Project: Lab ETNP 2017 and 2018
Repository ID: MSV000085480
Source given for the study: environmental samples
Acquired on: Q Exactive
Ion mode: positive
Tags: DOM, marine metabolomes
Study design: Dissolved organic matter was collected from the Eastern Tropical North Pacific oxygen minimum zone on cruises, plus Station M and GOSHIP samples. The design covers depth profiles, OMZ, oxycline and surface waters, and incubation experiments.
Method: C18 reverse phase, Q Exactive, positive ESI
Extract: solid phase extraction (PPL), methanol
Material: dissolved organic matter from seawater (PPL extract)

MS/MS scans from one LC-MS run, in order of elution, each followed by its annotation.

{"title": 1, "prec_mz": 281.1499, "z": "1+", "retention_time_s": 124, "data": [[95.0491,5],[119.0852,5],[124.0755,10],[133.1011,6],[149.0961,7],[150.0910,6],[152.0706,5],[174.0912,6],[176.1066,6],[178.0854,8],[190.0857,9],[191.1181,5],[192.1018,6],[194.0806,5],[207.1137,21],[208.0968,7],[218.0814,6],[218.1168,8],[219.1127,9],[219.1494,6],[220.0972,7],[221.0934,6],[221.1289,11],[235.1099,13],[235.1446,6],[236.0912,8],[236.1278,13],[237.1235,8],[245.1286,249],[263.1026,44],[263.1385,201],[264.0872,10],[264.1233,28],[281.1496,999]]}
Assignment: The ion is C14H21N2O4+. (p = 0.99).
Fragment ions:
- 124.0755 = C7H10NO+
- 207.1137 = C11H15N2O2+ loss of C3H6O2
- 221.1289 = C12H17N2O2+ loss of C2H4O2
- 236.1278 = C13H18NO3+ loss of CH3NO
- 245.1286 = C14H17N2O2+ loss of 2 H2O
- 263.1385 = C14H19N2O3+ loss of H2O
- 264.1233 = C14H18NO4+ loss of NH3
- 281.1496 = precursor

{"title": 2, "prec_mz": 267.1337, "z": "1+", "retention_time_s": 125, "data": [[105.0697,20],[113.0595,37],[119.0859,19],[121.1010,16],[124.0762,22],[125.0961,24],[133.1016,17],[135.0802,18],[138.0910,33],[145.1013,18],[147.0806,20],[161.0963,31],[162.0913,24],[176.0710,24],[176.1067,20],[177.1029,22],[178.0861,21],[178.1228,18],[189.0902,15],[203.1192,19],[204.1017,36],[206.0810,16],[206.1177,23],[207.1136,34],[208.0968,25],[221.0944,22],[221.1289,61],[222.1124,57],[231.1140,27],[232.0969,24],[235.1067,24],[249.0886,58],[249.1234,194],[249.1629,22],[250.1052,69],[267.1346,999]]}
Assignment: The ion is C13H19N2O4+. (p = 0.95).
Fragment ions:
- 105.0697 = C8H9+
- 113.0595 = C6H9O2+
- 119.0859 = C9H11+
- 121.1010 = C9H13+
- 124.0762 = C7H10NO+
- 125.0961 = C8H13O+
- 133.1016 = C10H13+
- 135.0802 = C9H11O+
- 138.0910 = C8H12NO+
- 145.1013 = C11H13+
- 147.0806 = C10H11O+
- 161.0963 = C11H13O+
- 162.0913 = C10H12NO+
- 176.0710 = C10H10NO2+ loss of C3H9NO2
- 176.1067 = C11H14NO+ loss of C2H5NO3
- 177.1029 = C10H13N2O+ loss of C3H6O3
- 178.0861 = C10H12NO2+ loss of C3H7NO2
- 178.1228 = C11H16NO+ loss of C2H3NO3
- 189.0902 = C12H13O2+ loss of CH6N2O2
- 204.1017 = C12H14NO2+ loss of CH5NO2
- 206.0810 = C11H12NO3+ loss of C2H7NO
- 206.1177 = C12H16NO2+ loss of CH3NO2
- 207.1136 = C11H15N2O2+ loss of C2H4O2
- 208.0968 = C11H14NO3+ loss of C2H5NO
- 221.1289 = C12H17N2O2+ loss of CH2O2
- 222.1124 = C12H16NO3+ loss of CH3NO
- 232.0969 = C13H14NO3+ loss of H2O + NH3
- 235.1067 = C12H15N2O3+ loss of CH4O
- 249.1234 = C13H17N2O3+ loss of H2O
- 267.1346 = precursor

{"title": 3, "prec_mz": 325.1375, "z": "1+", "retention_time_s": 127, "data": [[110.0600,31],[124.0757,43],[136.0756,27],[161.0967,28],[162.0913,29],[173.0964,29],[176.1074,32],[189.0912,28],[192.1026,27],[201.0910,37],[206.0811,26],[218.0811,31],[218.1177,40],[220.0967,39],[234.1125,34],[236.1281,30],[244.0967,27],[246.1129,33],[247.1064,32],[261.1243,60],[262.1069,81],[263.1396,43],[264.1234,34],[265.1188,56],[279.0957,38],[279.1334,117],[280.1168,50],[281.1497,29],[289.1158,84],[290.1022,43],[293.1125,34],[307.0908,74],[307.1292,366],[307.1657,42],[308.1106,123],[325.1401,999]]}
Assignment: The ion is C15H21N2O6+. (p = 0.99).
Fragment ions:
- 110.0600 = C6H8NO+
- 124.0757 = C7H10NO+
- 136.0756 = C8H10NO+
- 161.0967 = C11H13O+
- 162.0913 = C10H12NO+
- 173.0964 = C12H13O+
- 176.1074 = C11H14NO+
- 189.0912 = C12H13O2+
- 192.1026 = C11H14NO2+
- 201.0910 = C13H13O2+
- 206.0811 = C11H12NO3+
- 218.0811 = C12H12NO3+
- 218.1177 = C13H16NO2+
- 220.0967 = C12H14NO3+
- 234.1125 = C13H16NO3+ loss of C2H5NO3
- 236.1281 = C13H18NO3+ loss of C2H3NO3
- 244.0967 = C14H14NO3+ loss of CH7NO3
- 246.1129 = C14H16NO3+ loss of CH5NO3
- 261.1243 = C14H17N2O3+ loss of CH2O2 + H2O
- 262.1069 = C14H16NO4+ loss of CH5NO2
- 263.1396 = C14H19N2O3+ loss of CH2O3
- 264.1234 = C14H18NO4+ loss of CH3NO2
- 265.1188 = C13H17N2O4+ loss of C2H4O2
- 279.1334 = C14H19N2O4+ loss of CH2O2
- 280.1168 = C14H18NO5+ loss of CH3NO
- 281.1497 = C14H21N2O4+ loss of CO2
- 290.1022 = C15H16NO5+ loss of H2O + NH3
- 293.1125 = C14H17N2O5+ loss of CH4O
- 307.1292 = C15H19N2O5+ loss of H2O
- 325.1401 = precursor

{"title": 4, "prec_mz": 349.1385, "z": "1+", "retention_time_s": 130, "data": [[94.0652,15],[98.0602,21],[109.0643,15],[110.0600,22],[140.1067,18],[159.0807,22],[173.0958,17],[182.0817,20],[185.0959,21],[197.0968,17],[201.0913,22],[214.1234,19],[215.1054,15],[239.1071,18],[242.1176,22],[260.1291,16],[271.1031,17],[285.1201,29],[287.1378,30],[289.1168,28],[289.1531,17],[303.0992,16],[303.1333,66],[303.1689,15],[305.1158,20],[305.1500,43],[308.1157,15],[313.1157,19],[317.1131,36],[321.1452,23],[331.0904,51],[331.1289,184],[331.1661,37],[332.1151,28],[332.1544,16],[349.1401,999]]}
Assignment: Best ion formula, uncertain: C17H21N2O6+. (p = 0.88).
Fragment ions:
- 94.0652 = C6H8N+
- 98.0602 = C5H8NO+
- 109.0643 = C7H9O+
- 110.0600 = C6H8NO+
- 140.1067 = C8H14NO+
- 159.0807 = C11H11O+
- 173.0958 = C12H13O+
- 182.0817 = C9H12NO3+
- 185.0959 = C13H13O+
- 197.0968 = C14H13O+
- 201.0913 = C13H13O2+
- 214.1234 = C14H16NO+
- 239.1071 = C16H15O2+
- 242.1176 = C15H16NO2+
- 260.1291 = C15H18NO3+ loss of C2H3NO3
- 285.1201 = C13H19NO6+•
- 287.1378 = C16H19N2O3+ loss of CH2O3
- 303.1333 = C16H19N2O4+ loss of CH2O2
- 305.1500 = C16H21N2O4+ loss of CO2
- 317.1131 = C16H17N2O5+ loss of CH4O
- 321.1452 = C16H21N2O5+ loss of CO
- 331.1289 = C17H19N2O5+ loss of H2O
- 349.1401 = precursor

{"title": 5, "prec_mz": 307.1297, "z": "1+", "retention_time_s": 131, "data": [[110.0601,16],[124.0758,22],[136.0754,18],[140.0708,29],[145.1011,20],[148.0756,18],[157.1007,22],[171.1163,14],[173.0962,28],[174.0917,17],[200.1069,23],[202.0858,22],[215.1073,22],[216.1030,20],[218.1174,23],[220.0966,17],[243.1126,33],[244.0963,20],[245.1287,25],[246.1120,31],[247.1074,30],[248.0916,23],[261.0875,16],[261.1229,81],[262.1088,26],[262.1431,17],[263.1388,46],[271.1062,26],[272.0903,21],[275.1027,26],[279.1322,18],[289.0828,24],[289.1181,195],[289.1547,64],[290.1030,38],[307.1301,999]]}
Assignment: The ion is C15H19N2O5+. (p = 1.00).
Fragment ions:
- 110.0601 = C6H8NO+
- 124.0758 = C7H10NO+
- 136.0754 = C8H10NO+
- 140.0708 = C7H10NO2+
- 145.1011 = C11H13+
- 148.0756 = C9H10NO+
- 157.1007 = C12H13+
- 171.1163 = C13H15+
- 173.0962 = C12H13O+
- 174.0917 = C11H12NO+
- 200.1069 = C13H14NO+
- 202.0858 = C12H12NO2+
- 215.1073 = C14H15O2+ loss of CH4N2O3
- 218.1174 = C13H16NO2+ loss of C2H3NO3
- 220.0966 = C12H14NO3+ loss of C3H5NO2
- 243.1126 = C14H15N2O2+ loss of CH2O2 + H2O
- 244.0963 = C14H14NO3+ loss of CH5NO2
- 245.1287 = C14H17N2O2+ loss of CH2O3
- 246.1120 = C14H16NO3+ loss of CH3NO2
- 247.1074 = C13H15N2O3+ loss of C2H4O2
- 248.0916 = C13H14NO4+ loss of C2H5NO
- 261.0875 = C13H13N2O4+ loss of C2H6O
- 261.1229 = C14H17N2O3+ loss of CH2O2
- 263.1388 = C14H19N2O3+ loss of CO2
- 275.1027 = C14H15N2O4+ loss of CH4O
- 289.1181 = C15H17N2O4+ loss of H2O
- 290.1030 = C15H16NO5+ loss of NH3
- 307.1301 = precursor

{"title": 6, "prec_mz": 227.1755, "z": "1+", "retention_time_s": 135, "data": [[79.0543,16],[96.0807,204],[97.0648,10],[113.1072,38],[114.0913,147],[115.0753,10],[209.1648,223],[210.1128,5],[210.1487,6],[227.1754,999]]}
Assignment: The ion is C12H23N2O2+. (p = 0.99).
Fragment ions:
- 79.0543 = C6H7+
- 96.0807 = C6H10N+
- 97.0648 = C6H9O+
- 113.1072 = C6H13N2+
- 114.0913 = C6H12NO+
- 115.0753 = C6H11O2+
- 209.1648 = C12H21N2O+ loss of H2O
- 227.1754 = precursor

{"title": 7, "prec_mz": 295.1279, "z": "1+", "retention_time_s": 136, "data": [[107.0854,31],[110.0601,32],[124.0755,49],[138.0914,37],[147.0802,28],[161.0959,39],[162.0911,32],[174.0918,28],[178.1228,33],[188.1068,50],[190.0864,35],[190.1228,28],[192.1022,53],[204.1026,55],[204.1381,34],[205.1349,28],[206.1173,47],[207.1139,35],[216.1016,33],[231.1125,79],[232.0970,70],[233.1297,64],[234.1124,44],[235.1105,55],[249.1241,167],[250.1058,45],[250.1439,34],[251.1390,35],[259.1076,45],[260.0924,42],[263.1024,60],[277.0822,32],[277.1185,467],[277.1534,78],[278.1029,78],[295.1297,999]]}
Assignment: The ion is C14H19N2O5+. (p = 1.00).
Fragment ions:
- 107.0854 = C8H11+
- 110.0601 = C6H8NO+
- 124.0755 = C7H10NO+
- 138.0914 = C8H12NO+
- 147.0802 = C10H11O+
- 161.0959 = C11H13O+
- 162.0911 = C10H12NO+
- 174.0918 = C11H12NO+
- 178.1228 = C11H16NO+
- 188.1068 = C12H14NO+
- 190.0864 = C11H12NO2+
- 190.1228 = C12H16NO+
- 192.1022 = C11H14NO2+
- 204.1026 = C12H14NO2+ loss of C2H5NO3
- 204.1381 = C13H18NO+ loss of CHNO4
- 206.1173 = C12H16NO2+ loss of C2H3NO3
- 216.1016 = C13H14NO2+ loss of CH5NO3
- 231.1125 = C13H15N2O2+ loss of CH2O2 + H2O
- 232.0970 = C13H14NO3+ loss of CH5NO2
- 234.1124 = C13H16NO3+ loss of CH3NO2
- 249.1241 = C13H17N2O3+ loss of CH2O2
- 251.1390 = C13H19N2O3+ loss of CO2
- 259.1076 = C14H15N2O3+ loss of 2 H2O
- 260.0924 = C14H14NO4+ loss of H2O + NH3
- 263.1024 = C13H15N2O4+ loss of CH4O
- 277.1185 = C14H17N2O4+ loss of H2O
- 278.1029 = C14H16NO5+ loss of NH3
- 295.1297 = precursor

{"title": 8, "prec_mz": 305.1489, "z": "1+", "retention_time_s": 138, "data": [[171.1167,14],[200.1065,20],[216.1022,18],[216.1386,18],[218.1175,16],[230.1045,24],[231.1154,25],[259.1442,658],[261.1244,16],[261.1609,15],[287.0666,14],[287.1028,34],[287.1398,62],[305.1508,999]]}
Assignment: The ion is C16H21N2O4+. (p = 1.00).
Fragment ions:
- 259.1442 = C15H19N2O2+ loss of CH2O2
- 287.1398 = C16H19N2O3+ loss of H2O
- 305.1508 = precursor

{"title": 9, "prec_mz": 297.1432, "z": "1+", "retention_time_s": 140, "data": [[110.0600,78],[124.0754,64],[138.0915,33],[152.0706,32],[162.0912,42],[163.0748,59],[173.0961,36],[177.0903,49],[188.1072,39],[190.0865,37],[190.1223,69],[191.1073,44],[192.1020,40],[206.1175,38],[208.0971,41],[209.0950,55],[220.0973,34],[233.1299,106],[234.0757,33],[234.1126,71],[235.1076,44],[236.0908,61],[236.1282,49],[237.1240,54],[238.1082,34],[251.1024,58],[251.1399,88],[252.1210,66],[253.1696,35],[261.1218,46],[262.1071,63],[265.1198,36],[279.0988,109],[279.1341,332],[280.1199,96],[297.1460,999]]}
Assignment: The ion is C14H21N2O5+. (p = 0.98).
Fragment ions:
- 110.0600 = C6H8NO+
- 124.0754 = C7H10NO+
- 138.0915 = C8H12NO+
- 152.0706 = C8H10NO2+
- 162.0912 = C10H12NO+
- 163.0748 = C10H11O2+
- 173.0961 = C12H13O+
- 177.0903 = C11H13O2+
- 188.1072 = C12H14NO+
- 190.0865 = C11H12NO2+
- 190.1223 = C12H16NO+
- 191.1073 = C12H15O2+
- 192.1020 = C11H14NO2+
- 206.1175 = C12H16NO2+ loss of C2H5NO3
- 208.0971 = C11H14NO3+ loss of C3H7NO2
- 220.0973 = C12H14NO3+ loss of C2H7NO2
- 234.0757 = C12H12NO4+ loss of C2H9NO
- 234.1126 = C13H16NO3+ loss of CH5NO2
- 235.1076 = C12H15N2O3+ loss of C2H6O2
- 236.0908 = C12H14NO4+ loss of C2H7NO
- 236.1282 = C13H18NO3+ loss of CH3NO2
- 237.1240 = C12H17N2O3+ loss of C2H4O2
- 238.1082 = C12H16NO4+ loss of C2H5NO
- 251.1024 = C12H15N2O4+ loss of C2H6O
- 251.1399 = C13H19N2O3+ loss of CH2O2
- 262.1071 = C14H16NO4+ loss of H2O + NH3
- 279.1341 = C14H19N2O4+ loss of H2O
- 297.1460 = precursor

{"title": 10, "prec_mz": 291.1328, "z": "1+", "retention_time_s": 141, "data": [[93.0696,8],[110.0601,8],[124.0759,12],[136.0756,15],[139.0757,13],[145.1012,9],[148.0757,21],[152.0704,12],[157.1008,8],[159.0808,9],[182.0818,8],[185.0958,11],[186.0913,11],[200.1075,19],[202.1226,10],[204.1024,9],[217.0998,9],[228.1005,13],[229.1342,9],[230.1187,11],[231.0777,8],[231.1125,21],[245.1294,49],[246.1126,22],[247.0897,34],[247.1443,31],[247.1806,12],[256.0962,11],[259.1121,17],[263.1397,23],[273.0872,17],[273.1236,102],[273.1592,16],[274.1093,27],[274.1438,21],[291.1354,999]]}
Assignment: The ion is C15H19N2O4+. (p = 0.99).
Fragment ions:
- 93.0696 = C7H9+
- 110.0601 = C6H8NO+
- 124.0759 = C7H10NO+
- 136.0756 = C8H10NO+
- 139.0757 = C8H11O2+
- 145.1012 = C11H13+
- 148.0757 = C9H10NO+
- 152.0704 = C8H10NO2+
- 157.1008 = C12H13+
- 159.0808 = C11H11O+
- 182.0818 = C9H12NO3+
- 185.0958 = C13H13O+
- 186.0913 = C12H12NO+
- 200.1075 = C13H14NO+ loss of C2H5NO3
- 202.1226 = C13H16NO+ loss of C2H3NO3
- 204.1024 = C12H14NO2+ loss of C3H5NO2
- 229.1342 = C14H17N2O+ loss of CH2O3
- 231.1125 = C13H15N2O2+ loss of C2H4O2
- 245.1294 = C14H17N2O2+ loss of CH2O2
- 246.1126 = C14H16NO3+ loss of CH3NO
- 247.1443 = C14H19N2O2+ loss of CO2
- 256.0962 = C15H14NO3+ loss of H2O + NH3
- 263.1397 = C14H19N2O3+ loss of CO
- 273.1236 = C15H17N2O3+ loss of H2O
- 291.1354 = precursor

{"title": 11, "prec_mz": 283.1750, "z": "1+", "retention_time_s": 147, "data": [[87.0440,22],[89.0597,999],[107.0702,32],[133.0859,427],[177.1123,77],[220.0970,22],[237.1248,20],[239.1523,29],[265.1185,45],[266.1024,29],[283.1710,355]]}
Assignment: Putatively Hexaethylene glycol (C12H26O7, [M+H]+): O(CCO)CCOCCOCCOCCOCCO. Belongs to Organic oxygen compounds / Organooxygen compounds.
Fragment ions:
- 87.0440 = C4H7O2+
- 89.0597 = C4H9O2+ from *CCOCCO
- 133.0859 = C6H13O3+ from *CCOCCOCCO
- 177.1123 = C8H17O4+ from *CCOCCOCCOCCO

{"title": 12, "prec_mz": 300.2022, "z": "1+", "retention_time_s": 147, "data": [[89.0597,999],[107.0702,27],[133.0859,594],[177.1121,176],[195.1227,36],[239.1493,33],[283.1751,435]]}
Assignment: Best structure, with high confidence: Hexaethylene glycol, OCCOCCOCCOCCOCCOCCO (C12H26O7, [M+NH4]+). Class: Organooxygen compounds. (p = 0.95).
Chance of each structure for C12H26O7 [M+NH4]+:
- Hexaethylene glycol, OCCOCCOCCOCCOCCOCCO, p=0.95
- other, p=0.05
Fragment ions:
- 89.0597 = C4H9O2+ from *CCOCCO
- 133.0859 = C6H13O3+ from *CCOCCOCCO
- 283.1751 = C12H27O7+ loss of NH3

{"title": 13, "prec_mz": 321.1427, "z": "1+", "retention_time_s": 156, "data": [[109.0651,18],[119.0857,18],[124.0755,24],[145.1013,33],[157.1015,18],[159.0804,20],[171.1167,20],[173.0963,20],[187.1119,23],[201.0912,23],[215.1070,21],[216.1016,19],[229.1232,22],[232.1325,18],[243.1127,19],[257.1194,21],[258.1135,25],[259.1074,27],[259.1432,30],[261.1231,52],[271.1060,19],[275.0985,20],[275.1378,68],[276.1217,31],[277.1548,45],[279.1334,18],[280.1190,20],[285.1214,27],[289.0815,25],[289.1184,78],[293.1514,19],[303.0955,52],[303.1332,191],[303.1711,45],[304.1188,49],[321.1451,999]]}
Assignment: The ion is C16H21N2O5+. (p = 1.00).
Fragment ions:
- 109.0651 = C7H9O+
- 119.0857 = C9H11+
- 124.0755 = C7H10NO+
- 145.1013 = C11H13+
- 157.1015 = C12H13+
- 159.0804 = C11H11O+
- 171.1167 = C13H15+
- 173.0963 = C12H13O+
- 187.1119 = C13H15O+
- 201.0912 = C13H13O2+
- 215.1070 = C14H15O2+
- 216.1016 = C13H14NO2+
- 229.1232 = C15H17O2+ loss of CH4N2O3
- 232.1325 = C14H18NO2+ loss of C2H3NO3
- 243.1127 = C14H15N2O2+ loss of C2H6O3
- 258.1135 = C15H16NO3+ loss of CH5NO2
- 259.1074 = C14H15N2O3+ loss of C2H6O2
- 259.1432 = C15H19N2O2+ loss of CH2O3
- 261.1231 = C14H17N2O3+ loss of C2H4O2
- 275.1378 = C15H19N2O3+ loss of CH2O2
- 277.1548 = C15H21N2O3+ loss of CO2
- 279.1334 = C14H19N2O4+ loss of C2H2O
- 280.1190 = C14H18NO5+ loss of C2H3N
- 289.1184 = C15H17N2O4+ loss of CH4O
- 303.1332 = C16H19N2O4+ loss of H2O
- 304.1188 = C16H18NO5+ loss of NH3
- 321.1451 = precursor

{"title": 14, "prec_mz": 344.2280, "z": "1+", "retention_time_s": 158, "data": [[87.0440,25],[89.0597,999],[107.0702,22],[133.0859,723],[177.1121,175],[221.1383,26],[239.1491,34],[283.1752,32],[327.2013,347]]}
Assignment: Best structure, with high confidence: heptaethylene glycol, OCCOCCOCCOCCOCCOCCOCCO (C14H30O8, [M+NH4]+). Class: Organooxygen compounds. (p = 0.96).
Chance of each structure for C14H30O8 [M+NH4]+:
- heptaethylene glycol, OCCOCCOCCOCCOCCOCCOCCO, p=0.96
- other, p=0.04
Fragment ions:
- 89.0597 = C4H9O2+ from *CCOCCO
- 133.0859 = C6H13O3+ from *CCOCCOCCO
- 177.1121 = C8H17O4+ from *CCOCCOCCOCCO
- 327.2013 = C14H31O8+ loss of NH3

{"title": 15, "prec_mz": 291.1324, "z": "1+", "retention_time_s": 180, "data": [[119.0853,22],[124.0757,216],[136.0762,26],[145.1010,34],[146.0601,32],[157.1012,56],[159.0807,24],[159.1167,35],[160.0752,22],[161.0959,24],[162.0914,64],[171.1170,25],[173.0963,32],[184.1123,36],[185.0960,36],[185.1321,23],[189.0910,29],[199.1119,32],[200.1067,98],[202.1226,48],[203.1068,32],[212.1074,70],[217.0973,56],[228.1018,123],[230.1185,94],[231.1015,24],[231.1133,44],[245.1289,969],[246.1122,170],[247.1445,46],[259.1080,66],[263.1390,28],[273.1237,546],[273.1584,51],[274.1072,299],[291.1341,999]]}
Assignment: The ion is C15H19N2O4+. (p = 1.00).
Fragment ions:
- 124.0757 = C7H10NO+
- 157.1012 = C12H13+
- 162.0914 = C10H12NO+
- 200.1067 = C13H14NO+ loss of C2H5NO3
- 202.1226 = C13H16NO+ loss of C2H3NO3
- 212.1074 = C14H14NO+ loss of CH5NO3
- 217.0973 = C12H13N2O2+ loss of C3H6O2
- 228.1018 = C14H14NO2+ loss of CH5NO2
- 230.1185 = C14H16NO2+ loss of CH3NO2
- 231.1133 = C13H15N2O2+ loss of C2H4O2
- 245.1289 = C14H17N2O2+ loss of CH2O2
- 246.1122 = C14H16NO3+ loss of CH3NO
- 247.1445 = C14H19N2O2+ loss of CO2
- 259.1080 = C14H15N2O3+ loss of CH4O
- 273.1237 = C15H17N2O3+ loss of H2O
- 274.1072 = C15H16NO4+ loss of NH3
- 291.1341 = precursor

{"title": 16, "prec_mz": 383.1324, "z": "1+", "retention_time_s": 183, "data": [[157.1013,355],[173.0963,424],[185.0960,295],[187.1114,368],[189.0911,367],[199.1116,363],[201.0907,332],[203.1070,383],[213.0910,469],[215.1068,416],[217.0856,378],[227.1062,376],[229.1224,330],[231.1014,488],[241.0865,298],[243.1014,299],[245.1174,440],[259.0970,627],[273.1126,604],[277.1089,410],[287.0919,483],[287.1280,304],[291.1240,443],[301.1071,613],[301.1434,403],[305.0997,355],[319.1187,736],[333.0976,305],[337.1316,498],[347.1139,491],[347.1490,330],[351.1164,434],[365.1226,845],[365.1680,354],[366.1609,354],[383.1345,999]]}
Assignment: Likely formula C18H22O9 ([M+H]+, ion C18H23O9+). (p = 0.92).
Fragment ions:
- 157.1013 = C12H13+
- 173.0963 = C12H13O+
- 185.0960 = C13H13O+
- 187.1114 = C13H15O+
- 189.0911 = C12H13O2+
- 199.1116 = C14H15O+
- 201.0907 = C13H13O2+
- 203.1070 = C13H15O2+
- 213.0910 = C14H13O2+
- 215.1068 = C14H15O2+
- 217.0856 = C13H13O3+
- 227.1062 = C15H15O2+
- 229.1224 = C15H17O2+
- 231.1014 = C14H15O3+
- 241.0865 = C15H13O3+
- 243.1014 = C15H15O3+
- 245.1174 = C15H17O3+
- 259.0970 = C15H15O4+
- 273.1126 = C16H17O4+
- 287.0919 = C16H15O5+ loss of C2H8O4
- 287.1280 = C17H19O4+ loss of CH4O5
- 291.1240 = C16H19O5+ loss of C2H4O4
- 301.1071 = C17H17O5+ loss of CH6O4
- 319.1187 = C17H19O6+ loss of CH2O2 + H2O
- 333.0976 = C17H17O7+ loss of CH6O2
- 347.1139 = C18H19O7+ loss of 2 H2O
- 365.1226 = C18H21O8+ loss of H2O
- 383.1345 = precursor

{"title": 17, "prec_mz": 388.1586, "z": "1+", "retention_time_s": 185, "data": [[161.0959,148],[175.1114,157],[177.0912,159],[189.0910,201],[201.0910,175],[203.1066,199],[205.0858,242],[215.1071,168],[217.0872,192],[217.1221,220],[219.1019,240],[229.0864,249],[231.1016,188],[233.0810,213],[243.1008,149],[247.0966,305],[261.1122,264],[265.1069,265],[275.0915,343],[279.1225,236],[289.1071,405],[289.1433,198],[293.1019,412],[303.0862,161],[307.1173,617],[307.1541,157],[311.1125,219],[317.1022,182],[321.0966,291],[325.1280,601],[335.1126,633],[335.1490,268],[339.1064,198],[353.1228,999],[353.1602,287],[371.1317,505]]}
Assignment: Likely formula C17H22O9 ([M+NH4]+, ion C17H26NO9+). Class: Prenol lipids. (p = 0.97).
Fragment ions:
- 161.0959 = C11H13O+
- 175.1114 = C12H15O+
- 177.0912 = C11H13O2+
- 189.0910 = C12H13O2+
- 201.0910 = C13H13O2+
- 203.1066 = C13H15O2+
- 205.0858 = C12H13O3+
- 215.1071 = C14H15O2+
- 217.1221 = C14H17O2+
- 219.1019 = C13H15O3+
- 229.0864 = C14H13O3+
- 231.1016 = C14H15O3+
- 243.1008 = C15H15O3+
- 247.0966 = C14H15O4+
- 261.1122 = C15H17O4+
- 265.1069 = C14H17O5+
- 275.0915 = C15H15O5+
- 279.1225 = C15H19O5+
- 289.1071 = C16H17O5+ loss of CH9NO4
- 293.1019 = C15H17O6+ loss of C2H9NO3
- 303.0862 = C16H15O6+ loss of CH11NO3
- 307.1173 = C16H19O6+ loss of CH7NO3
- 311.1125 = C15H19O7+ loss of C2H7NO2
- 317.1022 = C17H17O6+ loss of H9NO3
- 321.0966 = C16H17O7+ loss of CH9NO2
- 325.1280 = C16H21O7+ loss of CH5NO2
- 335.1126 = C17H19O7+ loss of 2 H2O + NH3
- 339.1064 = C16H19O8+ loss of CH7NO
- 353.1228 = C17H21O8+ loss of H2O + NH3

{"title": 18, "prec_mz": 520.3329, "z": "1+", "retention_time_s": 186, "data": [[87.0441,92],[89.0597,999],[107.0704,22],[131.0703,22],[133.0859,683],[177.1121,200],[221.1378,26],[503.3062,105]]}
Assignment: Putatively undecaethylene glycol (C22H46O12, [M+NH4]+): OCCOCCOCCOCCOCCOCCOCCOCCOCCOCCOCCO. (Organooxygen compounds).
Fragment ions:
- 87.0441 = C4H7O2+
- 89.0597 = C4H9O2+ from *CCOCCO
- 131.0703 = C6H11O3+
- 133.0859 = C6H13O3+ from *CCOCCOCCO
- 177.1121 = C8H17O4+ from *CCOCCOCCOCCO
- 221.1378 = C10H21O5+ from *CCOCCOCCOCCOCCO
- 503.3062 = C22H47O12+ loss of NH3
